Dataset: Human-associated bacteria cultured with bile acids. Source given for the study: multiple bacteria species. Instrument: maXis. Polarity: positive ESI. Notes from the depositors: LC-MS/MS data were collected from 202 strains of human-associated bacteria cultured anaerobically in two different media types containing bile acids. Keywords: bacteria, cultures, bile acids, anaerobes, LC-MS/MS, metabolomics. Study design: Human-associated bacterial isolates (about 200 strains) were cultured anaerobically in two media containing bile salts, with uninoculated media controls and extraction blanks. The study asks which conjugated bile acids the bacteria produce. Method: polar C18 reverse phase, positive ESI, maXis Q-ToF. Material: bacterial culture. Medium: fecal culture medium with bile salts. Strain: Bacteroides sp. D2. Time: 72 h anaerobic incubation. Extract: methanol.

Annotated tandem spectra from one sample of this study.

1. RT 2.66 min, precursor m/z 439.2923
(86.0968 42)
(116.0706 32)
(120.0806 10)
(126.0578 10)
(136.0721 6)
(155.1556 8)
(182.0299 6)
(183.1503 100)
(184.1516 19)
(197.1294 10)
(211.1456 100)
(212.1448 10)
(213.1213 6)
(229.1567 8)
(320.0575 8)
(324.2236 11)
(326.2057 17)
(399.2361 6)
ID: C22H39N4O5+; most likely C22H38N4O5 as [M+H]+. No structure assigned. (p = 0.94).
Fragment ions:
326.2057 C16H28N3O4+
212.1448 C15H18N+
211.1456 C11H19N2O2+
197.1294 C10H17N2O2+
183.1503 C10H19N2O+
136.0721 C3H10N3O3+
120.0806 C8H10N+
116.0706 C5H10NO2+
86.0968 C5H12N+
Candidates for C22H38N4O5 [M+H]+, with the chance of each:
CC(C)CC(N)C(=O)N1CCCC1C(=O)NC(CC(C)C)C(=O)N1CCCC1C(=O)O (in silico): 7%
CCC(C)C(N)C(=O)N1CCCC1C(=O)NC(CC(C)C)C(=O)N1CCCC1C(=O)O (in silico): 4%
CCC(C)C(NC(=O)C1CCCN1C(=O)C(N)CC(C)C)C(=O)N1CCCC1C(=O)O (in silico): 3%
something else: 86%

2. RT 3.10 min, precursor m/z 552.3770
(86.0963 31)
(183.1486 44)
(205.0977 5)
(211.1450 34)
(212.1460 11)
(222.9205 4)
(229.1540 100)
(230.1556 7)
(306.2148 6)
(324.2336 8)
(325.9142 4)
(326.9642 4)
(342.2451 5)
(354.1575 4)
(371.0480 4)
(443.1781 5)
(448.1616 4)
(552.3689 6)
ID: C28H50N5O6+; most likely C28H49N5O6 as [M+H]+. No structure assigned. (p = 0.94).
Fragment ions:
342.2451 C22H32NO2+
306.2148 C12H28N5O4+
229.1540 C11H21N2O3+
211.1450 C11H19N2O2+
205.0977 C11H13N2O2+
183.1486 C10H19N2O+
86.0963 C5H12N+
Candidates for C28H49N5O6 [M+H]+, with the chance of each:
CC(C)CC(N)C(=O)N1CCCC1C(=O)NC(CC(C)C)C(=O)N1CCCC1C(=O)NC(CC(C)C)C(=O)O: 33%
CCC(C)C(N)C(=O)N1CCCC1C(=O)NC(C(=O)N1CCCC1C(=O)NC(C(=O)O)C(C)CC)C(C)CC (in silico): 10%
something else: 57%

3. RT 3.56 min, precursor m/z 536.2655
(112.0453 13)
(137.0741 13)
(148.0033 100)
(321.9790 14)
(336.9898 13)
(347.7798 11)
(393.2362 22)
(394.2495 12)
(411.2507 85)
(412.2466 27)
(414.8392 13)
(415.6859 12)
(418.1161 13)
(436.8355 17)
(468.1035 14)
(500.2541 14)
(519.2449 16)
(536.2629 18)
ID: Ion formula C26H43NNaO7S+; adduct and structure open. (p = 0.96).
Fragment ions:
536.2629 C26H43NNaO7S+ precursor
411.2507 C24H36NaO4+
393.2362 C22H35NO3S+•

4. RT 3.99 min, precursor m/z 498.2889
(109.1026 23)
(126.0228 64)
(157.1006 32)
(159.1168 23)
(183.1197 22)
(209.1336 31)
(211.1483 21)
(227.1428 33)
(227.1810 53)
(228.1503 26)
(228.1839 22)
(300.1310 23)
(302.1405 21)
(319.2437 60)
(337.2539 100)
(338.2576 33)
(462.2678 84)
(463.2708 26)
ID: Ion formula C26H44NO6S+; adduct and structure open. Likely class: Steroids and steroid derivatives. (p = 1.00).
Fragment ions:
462.2678 C26H40NO4S+ (loss of 2 H2O)
302.1405 C14H24NO4S+
228.1503 C16H20O+•
227.1810 C17H23+
227.1428 C16H19O+
211.1483 C16H19+
209.1336 C16H17+
183.1197 C11H19S+
159.1168 C12H15+
157.1006 C12H13+
126.0228 C2H8NO3S+

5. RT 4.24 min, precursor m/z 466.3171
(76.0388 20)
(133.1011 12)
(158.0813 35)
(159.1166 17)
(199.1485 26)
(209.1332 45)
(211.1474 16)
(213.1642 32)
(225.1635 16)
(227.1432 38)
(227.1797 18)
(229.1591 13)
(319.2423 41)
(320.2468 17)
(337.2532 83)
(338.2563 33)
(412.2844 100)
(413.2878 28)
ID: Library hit: glycocholic acid; C26H43NO6; [M+H]+; CC(CCC(=O)NCC(=O)O)C1CCC2C3C(O)CC4CC(O)CCC4(C)C3CC(O)C12C.
Fragment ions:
412.2844 C26H38NO3+ (loss of 3 H2O)
337.2532 C24H33O+
319.2423 C24H31+
229.1591 C16H21O+
227.1432 C16H19O+
225.1635 C17H21+
213.1642 C16H21+
211.1474 C16H19+
209.1332 C16H17+
199.1485 C15H19+
159.1166 C12H15+
158.0813 C7H12NO3+ (piece *C(C)CCC(=O)NCC(=O)O)
133.1011 C10H13+
76.0388 C2H6NO2+

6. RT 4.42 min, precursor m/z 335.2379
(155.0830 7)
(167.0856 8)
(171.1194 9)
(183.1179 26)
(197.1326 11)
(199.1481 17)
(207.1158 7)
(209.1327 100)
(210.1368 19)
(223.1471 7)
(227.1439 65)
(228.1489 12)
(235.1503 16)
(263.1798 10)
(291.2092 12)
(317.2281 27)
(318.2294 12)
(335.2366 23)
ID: Ion formula C24H31O+; adduct and structure open. May be an in-source fragment. (p = 0.90).
Fragment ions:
335.2366 C24H31O+ precursor
317.2281 C24H29+ (loss of H2O)
291.2092 C22H27+ (loss of C2H4O)
263.1798 C20H23+ (loss of C4H8O)
227.1439 C16H19O+
223.1471 C17H19+
209.1327 C16H17+
207.1158 C16H15+
199.1481 C15H19+
197.1326 C15H17+
183.1179 C14H15+
167.0856 C13H11+

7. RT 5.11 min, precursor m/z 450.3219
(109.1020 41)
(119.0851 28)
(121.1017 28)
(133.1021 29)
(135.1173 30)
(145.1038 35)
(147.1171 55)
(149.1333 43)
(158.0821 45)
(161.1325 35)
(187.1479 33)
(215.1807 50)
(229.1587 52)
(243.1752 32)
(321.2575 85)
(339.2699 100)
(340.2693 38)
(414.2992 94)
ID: C26H43NO5, [M+H]+: glycodeoxycholic acid or an isomer (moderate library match). CC(CCC(=O)NCC(=O)O)C1CCC2C3CCC4CC(O)CCC4(C)C3CC(O)C12C. (Steroids and steroid derivatives).
Fragment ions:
414.2992 C26H40NO3+ (loss of 2 H2O)
339.2699 C24H35O+
321.2575 C24H33+
243.1752 C17H23O+
229.1587 C16H21O+
215.1807 C16H23+
187.1479 C14H19+
161.1325 C12H17+
158.0821 C7H12NO3+
149.1333 C11H17+
147.1171 C11H15+
135.1173 C10H15+
133.1021 C10H13+
121.1017 C9H13+
119.0851 C9H11+
109.1020 C8H13+

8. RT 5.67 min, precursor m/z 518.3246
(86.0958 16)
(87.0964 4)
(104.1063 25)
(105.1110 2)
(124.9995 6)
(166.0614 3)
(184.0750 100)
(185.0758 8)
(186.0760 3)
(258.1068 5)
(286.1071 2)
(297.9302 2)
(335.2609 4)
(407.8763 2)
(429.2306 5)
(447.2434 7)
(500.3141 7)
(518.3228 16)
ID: Level 3: LPC 18:3 | C26H48NO7P | [M+H]+. Double-bond position and branching are not determined.
Fragment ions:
518.3228 C26H49NO7P+ precursor
500.3141 C26H47NO6P+ (loss of H2O)
184.0750 C12H10NO+
124.9995 C2H6O4P+
104.1063 C5H14NO+
86.0958 C5H12N+

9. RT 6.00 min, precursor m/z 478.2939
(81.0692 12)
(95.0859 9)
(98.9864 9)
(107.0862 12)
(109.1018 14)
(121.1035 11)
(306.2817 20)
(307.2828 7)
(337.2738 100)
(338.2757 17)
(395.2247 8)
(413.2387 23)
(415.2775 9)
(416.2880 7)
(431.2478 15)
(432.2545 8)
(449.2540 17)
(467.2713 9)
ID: Ion formula C23H45NO7P+; adduct and structure open. Likely class: Glycerophospholipids. (p = 0.97).
Fragment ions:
432.2545 C21H39NO6P+ (loss of C2H6O)
337.2738 C21H37O3+
109.1018 C8H13+
107.0862 C8H11+
95.0859 C7H11+
81.0692 C6H9+

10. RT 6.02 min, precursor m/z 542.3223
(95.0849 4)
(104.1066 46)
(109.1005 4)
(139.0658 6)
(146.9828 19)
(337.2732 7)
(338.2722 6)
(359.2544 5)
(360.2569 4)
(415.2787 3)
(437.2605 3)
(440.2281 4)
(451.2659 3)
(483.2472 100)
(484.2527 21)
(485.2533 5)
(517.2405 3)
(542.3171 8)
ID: Ion formula C26H50NNaO7P+; adduct and structure open. Likely class: Glycerophospholipids. (p = 0.99).
Fragment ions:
542.3171 C26H50NNaO7P+ precursor
483.2472 C23H41NaO7P+ (loss of C3H9N)
359.2544 C21H36NaO3+
146.9828 C2H5NaO4P+
109.1005 C8H13+
104.1066 C5H14NO+

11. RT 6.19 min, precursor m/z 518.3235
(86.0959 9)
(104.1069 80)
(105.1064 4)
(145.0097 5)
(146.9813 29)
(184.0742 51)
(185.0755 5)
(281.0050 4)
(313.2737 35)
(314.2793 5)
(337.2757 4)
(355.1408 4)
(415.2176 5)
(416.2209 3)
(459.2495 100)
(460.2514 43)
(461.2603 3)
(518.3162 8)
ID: Level 3: C24H50NO7P | [M+Na]+ | LPC 16:0 or isomer. The spectrum gives chain length, not branching or attachment site. (lysophosphatidylcholine).
Fragment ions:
518.3162 C24H50NNaO7P+ precursor
459.2495 C21H41NaO7P+ (loss of C3H9N)
313.2737 C19H37O3+
146.9813 C2H5NaO4P+
104.1069 C5H14NO+
86.0959 C5H12N+

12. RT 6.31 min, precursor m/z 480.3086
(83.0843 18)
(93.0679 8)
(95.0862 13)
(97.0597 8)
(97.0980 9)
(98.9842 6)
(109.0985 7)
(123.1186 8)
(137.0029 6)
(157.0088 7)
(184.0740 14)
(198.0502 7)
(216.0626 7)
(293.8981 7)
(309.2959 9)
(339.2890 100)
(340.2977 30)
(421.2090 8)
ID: Ion formula C23H47NO7P+; adduct and structure open. Likely class: Glycerophospholipids. (p = 0.99).
Fragment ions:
339.2890 C21H39O3+
216.0626 C5H15NO6P+
184.0740 C5H15NO4P+
98.9842 H4O4P+
95.0862 C7H11+
